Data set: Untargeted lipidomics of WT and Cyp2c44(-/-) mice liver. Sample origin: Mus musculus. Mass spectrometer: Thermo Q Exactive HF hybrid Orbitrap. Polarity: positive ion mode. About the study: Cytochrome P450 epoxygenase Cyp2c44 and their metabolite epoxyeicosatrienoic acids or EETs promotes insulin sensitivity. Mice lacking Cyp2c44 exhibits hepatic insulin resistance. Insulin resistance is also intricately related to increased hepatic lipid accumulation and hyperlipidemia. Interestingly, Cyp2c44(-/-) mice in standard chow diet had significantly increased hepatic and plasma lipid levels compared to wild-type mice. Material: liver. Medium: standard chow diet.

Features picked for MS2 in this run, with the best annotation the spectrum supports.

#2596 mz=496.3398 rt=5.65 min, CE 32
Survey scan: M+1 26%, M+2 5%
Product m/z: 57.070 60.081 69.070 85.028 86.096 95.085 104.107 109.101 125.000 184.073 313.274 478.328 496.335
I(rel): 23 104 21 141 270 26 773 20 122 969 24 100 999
ion: - [C3H10N+] - [C4H5O2+] [C5H12N+] - [C5H14NO+] - [C2H6O4P+] [C5H15NO4P+] - [C24H49NO6P+ loss of H2O] [precursor]
Assignment: LPC 16:0, C24H50NO7P, [M+H]+; lysophosphatidylcholine by its class-specific fragments.

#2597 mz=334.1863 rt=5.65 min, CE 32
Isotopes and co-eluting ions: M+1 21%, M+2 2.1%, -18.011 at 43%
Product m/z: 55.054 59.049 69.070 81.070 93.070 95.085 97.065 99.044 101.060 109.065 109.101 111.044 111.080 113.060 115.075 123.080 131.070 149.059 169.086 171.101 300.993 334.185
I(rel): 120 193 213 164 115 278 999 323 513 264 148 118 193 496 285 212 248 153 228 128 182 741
ion: [C4H7+] [C3H7O+] [C5H9+] [C6H9+] [C7H9+] [C7H11+] [C6H9O+] [C5H7O2+] [C5H9O2+] [C7H9O+] [C8H13+] [C6H7O2+] [C7H11O+] [C6H9O2+] [C6H11O2+] - [C6H11O3+] [C9H9O2+ loss of C6H19NO5] [C9H13O3+ loss of C6H15NO4] [C9H15O3+ loss of C6H13NO4] - [precursor]
Assignment: C15H28NO7+; most likely C15H24O7 as [M+NH4]+. No structure assigned. (p = 0.90)

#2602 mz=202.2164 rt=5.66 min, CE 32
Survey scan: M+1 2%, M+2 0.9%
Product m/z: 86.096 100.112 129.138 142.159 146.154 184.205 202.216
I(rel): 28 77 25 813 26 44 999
ion: - [C6H14N+ loss of C6H14O] - [C9H20N+ loss of C3H8O] - [C12H26N+ loss of H2O] [precursor]
Assignment: C12H28NO+; most likely C12H27NO as [M+H]+. No structure assigned. Class: Organonitrogen compounds. (p = 0.97).
Possible structures for C12H27NO [M+H]+ (probability): 4-(dibutylamino)butan-2-ol, CCCCN(CCCC)CCC(C)O (in silico), p=16%; not listed, p=84%

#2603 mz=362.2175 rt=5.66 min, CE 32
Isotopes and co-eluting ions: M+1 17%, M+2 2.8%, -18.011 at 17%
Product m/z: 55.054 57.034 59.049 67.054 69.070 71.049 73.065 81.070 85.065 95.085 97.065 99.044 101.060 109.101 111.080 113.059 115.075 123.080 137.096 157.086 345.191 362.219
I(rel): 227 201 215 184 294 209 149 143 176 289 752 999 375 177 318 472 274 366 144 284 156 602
ion: [C4H7+] [C3H5O+] [C3H7O+] [C5H7+] [C5H9+] [C4H7O+] [C4H9O+] [C6H9+] [C5H9O+] [C7H11+] [C6H9O+] [C5H7O2+] [C5H9O2+] [C8H13+] [C7H11O+] [C6H9O2+] [C6H11O2+] - [C9H13O+] [C8H13O3+] [C17H29O7+ loss of NH3] [precursor]
Assignment: Tentative composition C17H32NO7+. (p = 0.55).
Possible structures for C17H28O7 [M+NH4]+ (probability): Monic acid A, CC(=CC(=O)O)CC1OCC(CC2OC2C(C)C(C)O)C(O)C1O, p=22%; not listed, p=78%

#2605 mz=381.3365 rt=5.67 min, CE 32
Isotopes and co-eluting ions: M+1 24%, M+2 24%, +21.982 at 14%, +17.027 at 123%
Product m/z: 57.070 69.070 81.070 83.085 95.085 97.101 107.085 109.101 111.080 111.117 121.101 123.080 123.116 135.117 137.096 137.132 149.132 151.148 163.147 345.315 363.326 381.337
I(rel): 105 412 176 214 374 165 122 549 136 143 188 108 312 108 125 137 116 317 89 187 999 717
ion: [C4H9+] [C5H9+] [C6H9+] [C6H11+] [C7H11+] [C7H13+] [C8H11+] [C8H13+] [C7H11O+] [C8H15+] - - - [C10H15+] [C9H13O+] [C10H17+] [C11H17+] [C11H19+] [C12H19+] [C24H41O+ loss of 2 H2O] [C24H43O2+ loss of H2O] [precursor]
Assignment: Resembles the [M+H]+ spectrum of FA 22:1 (m/z 339.3258); the precursor differs by +C2H2O. That gives C24H44O3 ([M+H]+). The link is tentative.

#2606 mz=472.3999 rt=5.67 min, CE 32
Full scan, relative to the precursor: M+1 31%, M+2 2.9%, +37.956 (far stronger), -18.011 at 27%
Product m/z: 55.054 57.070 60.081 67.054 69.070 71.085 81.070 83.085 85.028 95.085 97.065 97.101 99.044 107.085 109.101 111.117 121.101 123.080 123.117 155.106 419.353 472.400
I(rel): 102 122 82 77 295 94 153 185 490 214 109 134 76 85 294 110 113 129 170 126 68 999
ion: [C4H7+] [C4H9+] [C3H10N+] [C5H7+] [C5H9+] [C5H11+] [C6H9+] [C6H11+] [C4H5O2+] [C7H11+] [C6H9O+] [C7H13+] [C5H7O2+] [C8H11+] [C8H13+] [C8H15+] - - - [C9H15O2+] [C27H47O3+ loss of 2 H2O + NH3] [precursor]
Assignment: [M+H]+ of CAR 20:0;O, C27H53NO5 (rule-based lipid annotation).

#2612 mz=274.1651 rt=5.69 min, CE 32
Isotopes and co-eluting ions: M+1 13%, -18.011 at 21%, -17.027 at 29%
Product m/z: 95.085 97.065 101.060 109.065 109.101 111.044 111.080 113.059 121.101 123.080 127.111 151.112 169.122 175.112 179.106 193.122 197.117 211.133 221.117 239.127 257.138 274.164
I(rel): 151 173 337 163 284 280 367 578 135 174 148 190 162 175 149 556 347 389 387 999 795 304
ion: [C7H11+ loss of C6H13NO5] [C6H9O+ loss of C7H15NO4] [C5H9O2+ loss of C8H15NO3] [C7H9O+ loss of C6H15NO4] [C8H13+ loss of C5H11NO5] [C6H7O2+ loss of C7H17NO3] [C7H11O+ loss of C6H13NO4] [C6H9O2+ loss of C7H15NO3] - - [C8H15O+ loss of C5H9NO4] [C10H15O+ loss of C3H9NO4] [C10H17O2+ loss of C3H7NO3] [C12H15O+ loss of CH9NO4] [C11H15O2+ loss of C2H9NO3] [C12H17O2+ loss of CH7NO3] [C11H17O3+ loss of C2H7NO2] [C12H19O3+ loss of CH5NO2] [C13H17O3+ loss of 2 H2O + NH3] [C13H19O4+ loss of H2O + NH3] [C13H21O5+ loss of NH3] [precursor]
Assignment: Composition C13H24NO5+; not identified further. (p = 1.00)

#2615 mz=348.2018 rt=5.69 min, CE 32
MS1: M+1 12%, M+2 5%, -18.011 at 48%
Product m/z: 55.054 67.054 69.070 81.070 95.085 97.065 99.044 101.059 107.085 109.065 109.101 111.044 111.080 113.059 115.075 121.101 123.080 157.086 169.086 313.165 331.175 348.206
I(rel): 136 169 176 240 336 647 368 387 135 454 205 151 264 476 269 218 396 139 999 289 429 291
ion: [C4H7+] [C5H7+] [C5H9+] [C6H9+] [C7H11+] [C6H9O+] [C5H7O2+] [C5H9O2+] [C8H11+] [C7H9O+] [C8H13+] [C6H7O2+] [C7H11O+] [C6H9O2+] [C6H11O2+] - - [C8H13O3+ loss of C8H17NO4] [C9H13O3+ loss of C7H17NO4] [C16H25O6+ loss of H2O + NH3] [C16H27O7+ loss of NH3] -
Assignment: C16H30NO7+; most likely C16H26O7 as [M+NH4]+. No structure assigned. (p = 0.94)

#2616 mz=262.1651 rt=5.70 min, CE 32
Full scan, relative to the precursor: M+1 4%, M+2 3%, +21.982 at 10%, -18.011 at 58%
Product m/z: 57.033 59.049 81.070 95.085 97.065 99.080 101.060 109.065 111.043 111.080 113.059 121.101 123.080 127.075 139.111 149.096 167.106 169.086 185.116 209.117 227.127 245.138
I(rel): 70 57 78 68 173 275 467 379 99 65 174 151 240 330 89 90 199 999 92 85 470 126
ion: [C3H5O+] [C3H7O+] [C6H9+ loss of C6H15NO5] [C7H11+ loss of C5H13NO5] [C6H9O+ loss of C6H15NO4] [C6H11O+ loss of C6H13NO4] [C5H9O2+ loss of C7H15NO3] [C7H9O+ loss of C5H15NO4] [C6H7O2+ loss of C6H17NO3] [C7H11O+ loss of C5H13NO4] [C6H9O2+ loss of C6H15NO3] - - [C7H11O2+ loss of C5H13NO3] [C9H15O+ loss of C3H9NO4] [C10H13O+ loss of C2H11NO4] [C10H15O2+ loss of C2H9NO3] [C9H13O3+ loss of C3H11NO2] [C10H17O3+ loss of C2H7NO2] [C12H17O3+ loss of 2 H2O + NH3] [C12H19O4+ loss of H2O + NH3] [C12H21O5+ loss of NH3]
Assignment: Composition C12H24NO5+; not identified further. (p = 1.00)

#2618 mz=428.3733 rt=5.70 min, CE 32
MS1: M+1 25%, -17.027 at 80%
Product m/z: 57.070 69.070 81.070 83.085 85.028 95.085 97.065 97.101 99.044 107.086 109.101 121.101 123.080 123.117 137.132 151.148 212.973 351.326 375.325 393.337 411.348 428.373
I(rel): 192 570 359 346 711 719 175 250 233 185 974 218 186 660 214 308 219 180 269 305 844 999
ion: [C4H9+] [C5H9+] [C6H9+] [C6H11+] [C4H5O2+] [C7H11+] [C6H9O+] [C7H13+] [C5H7O2+] [C8H11+] [C8H13+] - - - [C10H17+] [C11H19+] - [C23H43O2+ loss of C2H7NO2] [C25H43O2+ loss of 2 H2O + NH3] [C25H45O3+ loss of H2O + NH3] [C25H47O4+ loss of NH3] [precursor]
Assignment: Tentative composition C25H50NO4+. (p = 0.80)

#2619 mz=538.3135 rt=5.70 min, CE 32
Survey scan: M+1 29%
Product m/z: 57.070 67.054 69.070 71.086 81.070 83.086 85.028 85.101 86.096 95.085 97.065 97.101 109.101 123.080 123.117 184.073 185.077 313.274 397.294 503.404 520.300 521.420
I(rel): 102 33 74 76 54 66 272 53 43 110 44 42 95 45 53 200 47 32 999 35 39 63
ion: [C4H9+] - [C5H9+] [C5H11+] [C6H9+] [C6H11+] [C4H5O2+] [C6H13+] [C5H12N+] [C7H11+] [C6H9O+] [C7H13+] [C8H13+] - - [C5H15NO4P+] - - [C23H41O5+ loss of C2H8NO4P] - - -
Assignment: Composition C25H49NO9P+; not identified further. (p = 0.95)

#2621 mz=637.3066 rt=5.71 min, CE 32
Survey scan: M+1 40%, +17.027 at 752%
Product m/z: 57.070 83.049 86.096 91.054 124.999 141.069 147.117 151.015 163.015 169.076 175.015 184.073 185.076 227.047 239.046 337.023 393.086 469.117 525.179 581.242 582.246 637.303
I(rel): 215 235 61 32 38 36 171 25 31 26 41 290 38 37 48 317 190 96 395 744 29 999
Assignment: Unassigned.

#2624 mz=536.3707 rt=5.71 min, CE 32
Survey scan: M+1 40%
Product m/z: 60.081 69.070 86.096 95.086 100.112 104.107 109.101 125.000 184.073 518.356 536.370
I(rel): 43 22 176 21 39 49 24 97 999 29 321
ion: [C3H10N+] - [C5H12N+] - - [C5H14NO+] - [C2H6O4P+] [C5H15NO4P+] - [precursor]
Assignment: Fragments are those of a lysophosphatidylcholine. Mass fits LPC 19:1, C27H54NO7P, as [M+H]+.

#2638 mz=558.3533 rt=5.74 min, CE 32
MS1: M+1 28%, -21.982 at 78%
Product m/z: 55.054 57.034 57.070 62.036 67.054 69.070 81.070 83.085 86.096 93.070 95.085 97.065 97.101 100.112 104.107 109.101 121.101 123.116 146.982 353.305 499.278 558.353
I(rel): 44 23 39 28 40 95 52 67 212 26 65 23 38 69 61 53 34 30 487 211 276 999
ion: [C4H7+] [C3H5O+] [C4H9+] - [C5H7+] [C5H9+] [C6H9+] [C6H11+] [C5H12N+] [C7H9+] [C7H11+] [C6H9O+] [C7H13+] [C6H14N+] [C5H14NO+] [C8H13+] - - [C2H5NaO4P+] [C22H41O3+] [C24H45NaO7P+ loss of C3H9N] [precursor]
Assignment: C27H54NNaO7P+; most likely C27H54NO7P as [M+Na]+. No structure assigned. Class: Glycerophospholipids. (p = 0.96)

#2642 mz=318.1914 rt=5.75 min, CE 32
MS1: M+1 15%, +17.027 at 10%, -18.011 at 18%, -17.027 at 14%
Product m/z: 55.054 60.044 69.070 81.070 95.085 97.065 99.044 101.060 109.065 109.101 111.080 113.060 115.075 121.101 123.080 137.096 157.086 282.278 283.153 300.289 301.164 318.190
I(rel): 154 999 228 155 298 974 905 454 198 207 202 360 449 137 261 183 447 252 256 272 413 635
ion: [C4H7+] - [C5H9+] [C6H9+] [C7H11+] [C6H9O+] [C5H7O2+] [C5H9O2+] [C7H9O+] [C8H13+] [C7H11O+] [C6H9O2+] [C6H11O2+] - - [C9H13O+ loss of C6H15NO5] [C8H13O3+ loss of C7H15NO3] - [C15H23O5+ loss of H2O + NH3] - [C15H25O6+ loss of NH3] [precursor]
Assignment: Composition C15H28NO6+; not identified further. (p = 0.98)

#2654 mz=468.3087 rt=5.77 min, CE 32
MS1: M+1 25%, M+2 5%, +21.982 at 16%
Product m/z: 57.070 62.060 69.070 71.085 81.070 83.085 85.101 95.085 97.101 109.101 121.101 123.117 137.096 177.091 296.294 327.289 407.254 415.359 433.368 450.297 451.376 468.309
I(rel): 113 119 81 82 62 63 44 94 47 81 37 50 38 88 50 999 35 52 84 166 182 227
ion: [C4H9+] [C2H8NO+] [C5H9+] [C5H11+] [C6H9+] [C6H11+] [C6H13+] [C7H11+] [C7H13+] [C8H13+] - - - [C11H13O2+] [C19H38NO+ loss of C3H9O6P] [C20H39O3+ loss of C2H8NO4P] - - - [C22H45NO6P+ loss of H2O] - [precursor]
Assignment: [M+H]+ of LPE 17:0, C22H46NO7P (rule-based lipid annotation).

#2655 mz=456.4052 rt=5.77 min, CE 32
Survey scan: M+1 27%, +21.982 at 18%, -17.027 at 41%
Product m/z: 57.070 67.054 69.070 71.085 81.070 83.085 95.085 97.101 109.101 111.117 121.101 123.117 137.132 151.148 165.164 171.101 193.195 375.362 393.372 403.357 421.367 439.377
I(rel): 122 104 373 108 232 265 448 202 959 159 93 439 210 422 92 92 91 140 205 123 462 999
ion: [C4H9+] [C5H7+] [C5H9+] [C5H11+] [C6H9+] [C6H11+] [C7H11+] [C7H13+] [C8H13+] [C8H15+] - - [C10H17+] [C11H19+] [C12H21+] [C9H15O3+] [C14H25+] [C26H47O+ loss of CH7NO3] [C26H49O2+ loss of CH5NO2] [C27H47O2+ loss of 2 H2O + NH3] [C27H49O3+ loss of H2O + NH3] [C27H51O4+ loss of NH3]
Assignment: Composition C27H54NO4+; not identified further. (p = 0.99)

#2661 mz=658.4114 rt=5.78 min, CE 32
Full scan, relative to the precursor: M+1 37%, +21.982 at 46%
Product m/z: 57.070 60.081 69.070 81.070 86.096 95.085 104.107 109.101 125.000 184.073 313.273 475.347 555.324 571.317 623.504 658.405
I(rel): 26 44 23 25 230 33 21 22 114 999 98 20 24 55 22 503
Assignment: Not annotated.

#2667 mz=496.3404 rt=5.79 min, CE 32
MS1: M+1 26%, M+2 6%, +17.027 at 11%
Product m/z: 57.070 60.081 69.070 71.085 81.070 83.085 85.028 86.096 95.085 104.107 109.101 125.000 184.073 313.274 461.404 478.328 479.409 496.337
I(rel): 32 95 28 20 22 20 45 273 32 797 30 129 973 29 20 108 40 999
ion: - [C3H10N+] - - - - [C4H5O2+] [C5H12N+] - [C5H14NO+] - [C2H6O4P+] [C5H15NO4P+] - - [C24H49NO6P+ loss of H2O] - [precursor]
Assignment: Level 3: LPC 16:0 | C24H50NO7P | [M+H]+. The spectrum gives chain length, not branching or attachment site.

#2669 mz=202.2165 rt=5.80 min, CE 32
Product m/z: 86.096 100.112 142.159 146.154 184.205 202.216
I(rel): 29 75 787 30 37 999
ion: - [C6H14N+ loss of C6H14O] [C9H20N+ loss of C3H8O] - [C12H26N+ loss of H2O] [precursor]
Assignment: C12H28NO+; most likely C12H27NO as [M+H]+. No structure assigned. Class: Organonitrogen compounds. (p = 0.97).
Possible structures for C12H27NO [M+H]+ (probability): 4-(dibutylamino)butan-2-ol, CCCCN(CCCC)CCC(C)O (in silico), p=16%; not listed, p=84%

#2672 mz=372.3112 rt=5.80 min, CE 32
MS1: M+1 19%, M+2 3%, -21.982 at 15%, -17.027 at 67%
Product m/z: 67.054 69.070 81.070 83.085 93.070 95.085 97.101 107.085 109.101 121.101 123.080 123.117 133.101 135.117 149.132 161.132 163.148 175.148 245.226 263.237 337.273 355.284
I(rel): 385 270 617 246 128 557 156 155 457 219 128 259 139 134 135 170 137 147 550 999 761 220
ion: - - [C6H9+] [C6H11+] [C7H9+] [C7H11+] [C7H13+] [C8H11+] [C8H13+] - - - [C10H13+] [C10H15+] [C11H17+] [C12H17+] [C12H19+] [C13H19+ loss of C8H23NO4] [C18H29+ loss of C3H13NO4] [C18H31O+ loss of C3H11NO3] [C21H37O3+ loss of H2O + NH3] -
Assignment: Level 3: C21H38O4 | [M+NH4]+ | MG 18:2 or isomer. (monoacylglycerol)

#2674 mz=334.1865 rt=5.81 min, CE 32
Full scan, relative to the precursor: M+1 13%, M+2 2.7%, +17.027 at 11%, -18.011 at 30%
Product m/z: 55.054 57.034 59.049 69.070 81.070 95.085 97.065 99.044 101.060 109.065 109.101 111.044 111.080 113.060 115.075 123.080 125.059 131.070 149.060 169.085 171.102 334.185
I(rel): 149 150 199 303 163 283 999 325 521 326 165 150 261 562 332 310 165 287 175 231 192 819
ion: [C4H7+] [C3H5O+] [C3H7O+] [C5H9+] [C6H9+] [C7H11+] [C6H9O+] [C5H7O2+] [C5H9O2+] [C7H9O+] [C8H13+] [C6H7O2+] [C7H11O+] [C6H9O2+] [C6H11O2+] - [C7H9O2+] [C6H11O3+] [C9H9O2+ loss of C6H19NO5] [C9H13O3+ loss of C6H15NO4] [C9H15O3+ loss of C6H13NO4] [precursor]
Assignment: C15H28NO7+; most likely C15H24O7 as [M+NH4]+. No structure assigned. (p = 0.91)

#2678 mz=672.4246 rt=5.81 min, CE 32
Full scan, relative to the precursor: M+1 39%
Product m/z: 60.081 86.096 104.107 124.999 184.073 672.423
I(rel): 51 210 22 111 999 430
ion: [C3H10N+] [C5H12N+] - [C2H6O4P+] [C5H15NO4P+] [precursor]
Assignment: Composition C35H63NO9P+; not identified further. (p = 0.96)

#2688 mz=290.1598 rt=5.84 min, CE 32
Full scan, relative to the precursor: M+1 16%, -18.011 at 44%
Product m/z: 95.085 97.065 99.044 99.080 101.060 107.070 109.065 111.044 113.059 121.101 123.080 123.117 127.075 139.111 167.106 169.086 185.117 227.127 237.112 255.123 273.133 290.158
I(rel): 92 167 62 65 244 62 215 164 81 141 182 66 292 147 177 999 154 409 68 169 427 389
ion: [C7H11+ loss of C6H13NO6] [C6H9O+ loss of C7H15NO5] [C5H7O2+ loss of C8H17NO4] [C6H11O+ loss of C7H13NO5] [C5H9O2+ loss of C8H15NO4] [C4H11O3+ loss of C9H13NO3] [C7H9O+ loss of C6H15NO5] [C6H7O2+ loss of C7H17NO4] [C6H9O2+ loss of C7H15NO4] - - - [C7H11O2+ loss of C6H13NO4] [C9H15O+ loss of C4H9NO5] [C10H15O2+ loss of C3H9NO4] [C9H13O3+ loss of C4H11NO3] [C10H17O3+ loss of C3H7NO3] [C12H19O4+ loss of CH5NO2] [C13H17O4+ loss of 2 H2O + NH3] [C13H19O5+ loss of H2O + NH3] [C13H21O6+ loss of NH3] [precursor]
Assignment: Composition C13H24NO6+; not identified further. (p = 0.98)

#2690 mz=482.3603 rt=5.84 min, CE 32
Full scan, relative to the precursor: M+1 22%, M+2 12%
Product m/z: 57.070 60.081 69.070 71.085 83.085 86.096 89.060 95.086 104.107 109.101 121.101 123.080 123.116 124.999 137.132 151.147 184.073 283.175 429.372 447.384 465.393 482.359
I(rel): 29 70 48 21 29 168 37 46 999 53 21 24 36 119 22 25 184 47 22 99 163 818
ion: [C4H9+] [C3H10N+] - [C5H11+] - [C5H12N+] - - [C5H14NO+] - - - - [C2H6O4P+] - - [C5H15NO4P+] - - - - [precursor]
Assignment: [M+H]+ of C24H52NO6P. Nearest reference: LPC O-16:0; the fit is partial.
